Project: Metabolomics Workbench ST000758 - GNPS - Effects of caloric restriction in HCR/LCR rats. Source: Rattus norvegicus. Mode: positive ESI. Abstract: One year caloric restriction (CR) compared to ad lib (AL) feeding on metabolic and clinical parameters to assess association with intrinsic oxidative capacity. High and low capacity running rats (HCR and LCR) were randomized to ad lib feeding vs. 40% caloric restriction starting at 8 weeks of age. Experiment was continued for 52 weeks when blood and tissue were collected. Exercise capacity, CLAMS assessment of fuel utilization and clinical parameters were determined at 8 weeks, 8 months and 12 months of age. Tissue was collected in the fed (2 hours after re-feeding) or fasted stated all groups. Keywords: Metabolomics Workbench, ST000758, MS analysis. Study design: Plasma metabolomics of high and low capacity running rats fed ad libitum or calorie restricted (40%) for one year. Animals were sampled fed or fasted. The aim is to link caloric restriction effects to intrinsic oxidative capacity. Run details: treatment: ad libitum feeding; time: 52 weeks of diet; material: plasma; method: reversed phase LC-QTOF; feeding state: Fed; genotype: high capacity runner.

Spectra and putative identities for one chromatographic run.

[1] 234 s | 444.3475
  203.0703 100 [C12H11O3+]
  221.1537 58 [C14H21O2+]
  259.1327 50 [C16H19O3+ (loss of C12H27N)]
  315.1942 42 [C20H27O3+ (loss of C8H19N)]
  371.2588 28 [C24H35O3+ (loss of C4H11N)]
  414.2484 5
  427.3199 56 [C28H43O3+ (loss of NH3)]
  444.3445 10 [C28H46NO3+ precursor]
-> Composition C28H46NO3+; not identified further. (p = 0.97)

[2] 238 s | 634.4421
  184.0735 21 [C5H15NO4P+]
  367.3385 1
  369.3524 30
  370.3573 2
  375.0958 2
  599.4308 3 [C33H62NO6P+•]
  617.4316 4
  617.4545 1
  634.4461 100 [C33H65NO8P+ precursor]
-> Lipid: PC 25:1 (C33H64NO8P, [M+H]+).

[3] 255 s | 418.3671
  184.0741 6
  365.3232 16
  383.3300 43 [C27H43O+ (loss of H2O + NH3)]
  401.3417 100 [C27H45O2+ (loss of NH3)]
  418.3711 11 [C27H48NO2+ precursor]
-> Composition C27H48NO2+; not identified further. Another ion of the same compound would help confirm this. (p = 0.91)

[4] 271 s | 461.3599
  149.0596 12 [C9H9O2+]
  165.0920 6 [C10H13O2+]
  177.0553 42 [C10H9O3+]
  179.0684 9
  179.0802 5
  217.1240 7
  219.1012 6 [C13H15O3+]
  415.3551 5
  419.3499 8
  425.3433 20 [C29H45O2+ (loss of 2 H2O)]
  443.3542 100 [C29H47O3+ (loss of H2O)]
  461.3655 90 [C29H49O4+ precursor]
-> Composition C29H49O4+; not identified further. Class: Prenol lipids. (p = 0.99).
Structure candidates for C29H48O4 [M+H]+, most likely first: Cc1c(C)c2c(c(C(=O)O)c1O)CCC(C)(CCCC(C)CCCC(C)CCCC(C)C)O2 27%; Cc1c(O)c(C)c(C(=O)O)c2c1CCC(C)(CCCC(C)CCCC(C)CCCC(C)C)O2 23%; Cc1c(O)c(C(=O)O)c(C)c2c1CCC(C)(CCCC(C)CCCC(C)CCCC(C)C)O2 (in silico) 5%; CCCCCCCCCCCCCCCCC1(C)CCc2c(c(C)c(C)c(O)c2C(=O)O)O1 4%; none of these 41%

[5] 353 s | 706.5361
  184.0730 100 [C5H15NO4P+]
  185.0760 34
  186.0771 28
  187.0802 5
-> [M+H]+ of PC 30:0, C38H76NO8P (rule-based lipid annotation). Sum composition; the individual chains are not resolved.

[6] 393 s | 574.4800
  367.3365 23 [C27H43+]
  369.3514 100 [C27H45+]
  385.3465 17 [C27H45O+ (loss of C9H19NO3)]
  539.4418 5
  557.4576 9 [C36H61O4+ (loss of NH3)]
  574.4818 20 [C36H64NO4+ precursor]
-> C36H64NO4+; most likely C36H60O4 as [M+NH4]+. No structure assigned. (p = 0.94).
Structure candidates for C36H60O4 [M+NH4]+, most likely first: CC(C)CCCC(C)C1CCC2C3CC=C4CC(OC(=O)CCCCCCCC(=O)O)CCC4(C)C3CCC12C 47%; CC(C)CCCC(C)C1CCC2C3CC=C4CC(O)(OCCCCCC(=O)CCC=O)CCC4(C)C3CCC12C 4%; COC(=O)CC(CC(C)C)C(=O)OC1CCC2(C)C(=CCC3C2CCC2(C)C(C(C)CCCC(C)C)CCC32)C1 3%; none of these 46%

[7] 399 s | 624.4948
  147.1185 5
  161.1335 4 [C12H17+]
  221.1159 22
  368.1776 4
  369.3515 100 [C27H45+]
  370.3598 5
  589.4608 41 [C40H61O3+ (loss of H2O + NH3)]
  606.4877 5 [C40H64NO3+ (loss of H2O)]
  607.4720 10 [C40H63O4+ (loss of NH3)]
  624.4951 41 [C40H66NO4+ precursor]
-> C40H66NO4+; most likely C40H62O4 as [M+NH4]+. No structure assigned. Class: Steroids and steroid derivatives. (p = 0.95).
Structure candidates for C40H62O4 [M+NH4]+, most likely first: CC(C)CCCC(C)C1CCC2C3CC=C4CC(OC(=O)CCCCOC(=O)C5CC6C=CC5C6)CCC4(C)C3CCC12C 11%; none of these 89%

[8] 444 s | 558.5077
  285.2432 25 [C17H33O3+]
  313.2752 26 [C19H37O3+]
  369.3468 7
  397.3808 6
  523.4705 100 [C33H63O4+ (loss of H2O + NH3)]
  541.4839 6 [C33H65O5+ (loss of NH3)]
  558.5089 14 [C33H68NO5+ precursor]
-> Level 3: DG 14:0_16:0 | C33H64O5 | [M+NH4]+.

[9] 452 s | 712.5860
  291.1959 4 [C18H27O3+]
  309.2072 11 [C18H29O4+]
  367.3364 9 [C27H43+]
  369.3522 100 [C27H45+]
  659.5380 6 [C45H71O3+ (loss of 2 H2O + NH3)]
  677.5497 23 [C45H73O4+ (loss of H2O + NH3)]
  695.5601 6 [C45H75O5+ (loss of NH3)]
  712.5853 44 [C45H78NO5+ precursor]
-> Best ion formula, uncertain: C45H78NO5+. (p = 0.89)

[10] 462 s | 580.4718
  195.1017 5 [C11H15O3+]
  264.2698 10 [C18H34N+]
  369.3524 100 [C27H45+]
  562.5558 24
  563.4471 15 [C38H59O3+ (loss of NH3)]
  580.4760 9 [C38H62NO3+ precursor]
-> Composition C38H62NO3+; not identified further. Class: Steroids and steroid derivatives. (p = 1.00)

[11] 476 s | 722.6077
  301.2167 5 [C20H29O2+]
  369.3514 100 [C27H45+]
  537.4298 8 [C36H57O3+ (loss of C11H23NO)]
  669.5605 12 [C47H73O2+ (loss of 2 H2O + NH3)]
  687.5704 9 [C47H75O3+ (loss of H2O + NH3)]
  722.6058 16 [C47H80NO4+ precursor]
-> Composition C47H80NO4+; not identified further. (p = 0.99)

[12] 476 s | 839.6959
  184.0733 16 [C5H15NO4P+]
  369.3505 2 [C27H45+]
  604.5441 1 [C35H75NO4P+]
  780.5778 2
  780.6135 1
  804.6326 1
  822.6355 1
  839.6962 100 [C49H96N2O6P+ precursor]
-> [M+H]+ of SM 44:3;O2, C49H95N2O6P (rule-based lipid annotation).

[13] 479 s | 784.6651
  184.0730 23
  264.2690 31 [C18H34N+]
  349.2037 8
  369.3513 73 [C27H45+]
  451.2964 9
  577.5185 9 [C37H69O4+]
  586.5916 14 [C40H76NO+ (loss of C6H14O7)]
  604.6014 54 [C40H78NO2+ (loss of C6H12O6)]
  622.5997 6
  643.6111 7
  725.5040 6
  749.5609 5
  749.6102 6
  766.6583 100 [C46H88NO7+ (loss of H2O)]
-> Fragments are those of a hexosylceramide. Mass fits HexCer 18:1;O2/22:0, C46H89NO8, as [M+H]+.

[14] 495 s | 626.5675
  327.2914 25 [C20H39O3+]
  339.2917 16 [C21H39O3+]
  591.5334 100 [C38H71O4+ (loss of H2O + NH3)]
  626.5719 19 [C38H76NO5+ precursor]
-> DG 17:0_18:1, C38H72O5, [M+NH4]+; diacylglycerol by its class-specific fragments. Double-bond positions are not determined.

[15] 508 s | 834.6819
  184.0739 3
  369.3536 4 [C27H45+]
  776.6190 72
  799.6597 3
  834.6804 100 [C48H93NNaO8+ precursor]
-> Lipid HexCer 42:1;O2 (C48H93NO8, [M+Na]+); chains and positions are not fixed. Another ion of the same compound would help confirm this. (p = 0.91)

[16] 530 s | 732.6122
  175.1537 2
  184.0741 3
  336.2187 2 [C19H30NO4+]
  369.3500 8
  370.3485 2 [C26H44N+]
  383.3629 5
  397.3802 3
  433.3330 10 [C27H45O4+]
  435.3446 12
  547.4577 3 [C34H61NO4+•]
  601.5189 18 [C39H69O4+ (loss of C6H13NO2)]
  715.5704 4
  715.6240 6
  732.6089 100 [C45H82NO6+ precursor]
-> Lipid: TG 42:4 (C45H78O6, [M+NH4]+). Sum composition; the individual chains are not resolved.

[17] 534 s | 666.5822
  263.1988 5
  367.3329 4
  369.3517 100 [C27H45+]
  631.5446 32 [C44H71O2+ (loss of H2O + NH3)]
  648.6418 4
  666.5747 10
-> C44H76NO3+; most likely C44H72O3 as [M+NH4]+. No structure assigned. (p = 0.99).
Structure candidates for C44H72O3 [M+NH4]+, most likely first: CCCCCc1ccc(CCCCCCCC(=O)OC2CCC3(C)C(=CCC4C3CCC3(C)C(C(C)CCCC(C)C)CCC43)C2)o1 11%; CCCCCc1cc(C)c(CCCCCCC(=O)OC2CCC3(C)C(=CCC4C3CCC3(C)C(C(C)CCCC(C)C)CCC43)C2)o1 5%; CCCc1cc(C)c(CCCCCCCCC(=O)OC2CCC3(C)C(=CCC4C3CCC3(C)C(C(C)CCCC(C)C)CCC43)C2)o1 5%; CCCCCCCc1cc(C)c(CCCCC(=O)OC2CCC3(C)C(=CCC4C3CCC3(C)C(C(C)CCCC(C)C)CCC43)C2)o1 5%; none of these 74%

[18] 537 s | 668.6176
  339.2939 7
  367.3255 5
  369.3403 21
  370.3490 8
  371.3613 6
  633.5811 100 [C41H77O4+ (loss of H2O + NH3)]
  651.5821 4
-> C41H82NO5+; most likely C41H78O5 as [M+NH4]+. No structure assigned. (p = 0.97)

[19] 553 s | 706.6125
  135.1173 5 [C10H15+]
  147.1177 7 [C11H15+]
  161.1332 8 [C12H17+]
  175.1488 5 [C13H19+]
  233.2270 4 [C17H29+]
  243.2115 7 [C18H27+]
  257.2271 4 [C19H29+]
  259.2430 5 [C19H31+]
  287.2743 5 [C21H35+]
  303.2330 18 [C20H31O2+]
  367.3369 15 [C27H43+]
  369.3516 100 [C27H45+]
  671.5745 22 [C47H75O2+ (loss of H2O + NH3)]
  706.6115 10 [C47H80NO3+ precursor]
-> Composition C47H80NO3+; not identified further. (p = 1.00)

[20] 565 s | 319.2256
  91.0542 12 [C7H7+]
  117.0718 11
  119.0872 17
  121.0656 26 [C8H9O+ (loss of C12H22O2)]
  131.0836 11
  143.0852 13 [C11H11+ (loss of C9H20O3)]
  151.1121 22
  161.0958 12 [C11H13O+ (loss of C9H18O2)]
  163.1124 11 [C11H15O+ (loss of C9H16O2)]
  191.1424 13 [C13H19O+ (loss of C7H12O2)]
  217.1582 17 [C15H21O+ (loss of C5H10O2)]
  283.2065 19 [C20H27O+ (loss of 2 H2O)]
  301.2175 50 [C20H29O2+ (loss of H2O)]
  319.2284 100 [C20H31O3+ precursor]
-> Level 3: related to the [M+H]+ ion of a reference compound, CCCCC=CC=CC1=C(C=CCCCCC(=O)O)CCC1=O, with +H2 (+2.0157 Da). 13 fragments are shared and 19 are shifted. Likely C20H30O3, observed as [M+H]+. The link is tentative.

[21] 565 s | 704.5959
  301.2160 6 [C20H29O2+]
  319.2274 39 [C20H31O3+]
  369.3522 100 [C27H45+]
  687.5688 35 [C47H75O3+ (loss of NH3)]
  704.5933 9 [C47H78NO3+ precursor]
-> Composition C47H78NO3+; not identified further. (p = 0.99)

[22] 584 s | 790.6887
  491.4094 11 [C31H55O4+]
  493.4247 7 [C31H57O4+]
  495.4424 4 [C31H59O4+]
  517.4248 12 [C33H57O4+]
  519.4379 3
  523.4700 4 [C33H63O4+]
  545.4554 4 [C35H61O4+]
  549.4895 2 [C35H65O4+]
  575.5018 6 [C37H67O4+]
  577.5187 10 [C37H69O4+]
  601.5184 3 [C39H69O4+ (loss of C10H23NO2)]
  603.5328 6 [C39H71O4+ (loss of C10H21NO2)]
  773.6686 3 [C49H89O6+ (loss of NH3)]
  790.6909 100 [C49H92NO6+ precursor]
-> Composition C49H92NO6+; not identified further. (p = 1.00)

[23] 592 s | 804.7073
  369.3516 10 [C27H45+]
  413.2655 4
  414.2697 5
  505.4238 5 [C32H57O4+]
  507.4428 9 [C32H59O4+]
  531.4373 4
  545.4565 4 [C35H61O4+]
  547.4720 12 [C35H63O4+]
  559.4675 5
  575.5016 15 [C37H67O4+]
  769.6523 6
  786.7726 10
  787.6724 5
  804.7045 100 [C50H94NO6+ precursor]
-> Composition C50H94NO6+; not identified further. (p = 0.98)

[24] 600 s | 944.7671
  337.2740 2 [C21H37O3+]
  369.3513 2 [C27H45+]
  599.5034 19 [C39H67O4+]
  617.5137 2 [C39H69O5+]
  623.5032 10 [C41H67O4+]
  625.5192 5 [C41H69O4+]
  633.5817 1 [C41H77O4+]
  645.4889 2 [C43H65O4+]
  645.5434 2 [C41H73O5+]
  647.5029 8 [C43H67O4+]
  649.5189 1 [C43H69O4+]
  909.7884 2
  927.7665 14 [C61H101NO5+•]
  944.7708 100 [C61H102NO6+ precursor]
-> Composition C61H102NO6+; not identified further. (p = 0.91)

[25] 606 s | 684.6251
  367.3355 44 [C27H43+]
  369.3515 100 [C27H45+]
  385.3446 11
  667.6030 12 [C45H79O3+ (loss of NH3)]
  684.6242 38 [C45H82NO3+ precursor]
-> Lipid CE 18:1;O (C45H78O3, [M+NH4]+); chains and positions are not fixed. (p = 0.91)

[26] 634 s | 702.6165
  175.1473 6
  203.1774 4
  255.2117 8 [C19H27+]
  257.2256 5 [C19H29+]
  259.2454 5
  297.2643 4
  369.3510 63 [C27H45+]
  381.3496 65
  383.3668 100 [C28H47+]
  685.6019 5
  702.6165 62 [C48H80NO2+ precursor]
-> Lipid: CE 21:5 (C48H76O2, [M+NH4]+).

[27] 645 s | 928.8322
  577.5150 6
  579.5331 2 [C37H71O4+]
  599.4999 8
  601.5161 9
  603.5324 5 [C39H71O4+]
  605.5491 6 [C39H73O4+]
  627.5303 9
  629.5483 18 [C41H73O4+]
  631.5635 18 [C41H75O4+]
  633.5795 2 [C41H77O4+]
  655.5645 7 [C43H75O4+]
  893.7938 2 [C59H105O5+ (loss of H2O + NH3)]
  911.7998 13
  928.8292 100 [C59H110NO6+ precursor]
-> Composition C59H110NO6+; not identified further. (p = 1.00)

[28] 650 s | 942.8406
  573.4888 1 [C37H65O4+]
  599.5027 11 [C39H67O4+]
  601.5227 2 [C39H69O4+]
  615.5325 1 [C40H71O4+]
  629.5493 1 [C41H73O4+]
  643.5652 5 [C42H75O4+]
  645.5797 21 [C42H77O4+]
  647.5980 3 [C42H79O4+]
  669.5801 2 [C44H77O4+]
  685.6083 2
  907.8118 1 [C60H107O5+ (loss of H2O + NH3)]
  924.9083 1
  925.8234 9 [C60H109O6+ (loss of NH3)]
  942.8480 100 [C60H112NO6+ precursor]
-> Best ion formula, uncertain: C60H112NO6+.

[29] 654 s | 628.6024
  287.2777 5
  369.3524 100 [C27H45+]
  628.6011 14 [C42H78NO2+ precursor]
-> Fragments are those of a cholesteryl ester. Mass fits CE 15:0, C42H74O2, as [M+NH4]+.

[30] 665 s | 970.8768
  369.3505 4 [C27H45+]
  370.3546 4
  371.3579 2
  599.5024 16 [C39H67O4+]
  601.5159 2
  671.5952 5 [C44H79O4+]
  673.6116 27 [C44H81O4+]
  675.6303 4 [C44H83O4+]
  953.8449 12
  970.8771 100 [C62H116NO6+ precursor]
-> Composition C62H116NO6+; not identified further. Class: Glycerolipids. (p = 0.99)

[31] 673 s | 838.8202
  537.5230 23 [C35H69O3+]
  551.4997 8
  565.5532 100 [C37H73O3+]
  579.5379 10
  593.5825 7
  821.7903 16
  838.8190 43 [C53H108NO5+ precursor]
-> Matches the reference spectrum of TG O-50:0: C53H104O5, ion [M+NH4]+.

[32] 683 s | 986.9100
  575.5016 10 [C37H67O4+]
  601.5157 18
  603.5311 8
  685.6089 6
  687.6257 25
  689.6416 29 [C45H85O4+]
  713.6404 11
  715.6596 1 [C47H87O4+]
  969.8788 7
  986.9058 100 [C63H120NO6+ precursor]
-> Formula only (level 4): ion C63H120NO6+; adduct uncertain.

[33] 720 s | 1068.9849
  573.4865 1
  601.5183 13 [C39H69O4+]
  685.6145 2 [C45H81O4+]
  713.6414 1 [C47H85O4+]
  741.6725 1 [C49H89O4+]
  769.7075 13 [C51H93O4+]
  771.7223 16 [C51H95O4+]
  797.7386 1 [C53H97O4+]
  1051.9640 5 [C69H127O6+ (loss of NH3)]
  1068.9896 100 [C69H130NO6+ precursor]
-> C69H130NO6+; most likely C69H126O6 as [M+NH4]+. No structure assigned. (p = 0.97)

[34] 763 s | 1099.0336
  575.5007 2
  603.5338 11
  687.6297 1 [C45H83O4+]
  715.6561 1
  797.7328 3
  799.7510 21 [C53H99O4+]
  801.7668 6 [C53H101O4+]
  825.7661 3 [C55H101O4+]
  1082.0060 3 [C71H133O6+ (loss of NH3)]
  1099.0321 100 [C71H136NO6+ precursor]
-> C71H136NO6+; most likely C71H132O6 as [M+NH4]+. No structure assigned. (p = 0.98)
